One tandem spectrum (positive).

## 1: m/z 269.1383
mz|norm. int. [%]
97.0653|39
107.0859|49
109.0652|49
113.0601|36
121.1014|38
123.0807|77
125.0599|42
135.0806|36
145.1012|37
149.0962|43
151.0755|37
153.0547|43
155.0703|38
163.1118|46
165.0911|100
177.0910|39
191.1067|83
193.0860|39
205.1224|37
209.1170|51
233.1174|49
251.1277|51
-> Composition C14H21O5+; not identified further. (p = 0.98). Retention time: 5.1 min.
Peaks:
  97.0653 C6H9O+
  107.0859 C8H11+
  109.0652 C7H9O+
  113.0601 C6H9O2+
  125.0599 C7H9O2+
  145.1012 C11H13+
  149.0962 C10H13O+
  151.0755 C9H11O2+
  153.0547 C8H9O3+
  155.0703 C8H11O3+
  163.1118 C11H15O+
  165.0911 C10H13O2+
  177.0910 C11H13O2+ loss of C3H8O3
  191.1067 C12H15O2+ loss of C2H6O3
  193.0860 C11H13O3+ loss of C3H8O2
  205.1224 C13H17O2+ loss of CH2O2 + H2O
  209.1170 C12H17O3+ loss of C2H4O2
  233.1174 C14H17O3+ loss of 2 H2O
  251.1277 C14H19O4+ loss of H2O
Structure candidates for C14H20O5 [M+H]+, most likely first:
  Kamahine C, CC1=CC(=O)C2OC3(CC(C)C(O)O3)C1(O)C2(C)C 0.08
  CC1CCC2CC(=O)OC3OC4(C)CCC1C23OO4 0.04
  CC1CCC2C(=O)COC3OC4(C)CCC1C32OO4 0.04
  other 0.84

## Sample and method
Source given for the study: environmental samples
MS platform: Q Exactive
This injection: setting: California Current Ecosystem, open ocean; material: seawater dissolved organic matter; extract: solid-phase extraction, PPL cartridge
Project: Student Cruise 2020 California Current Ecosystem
Tags: DOM, Ocean, CCE
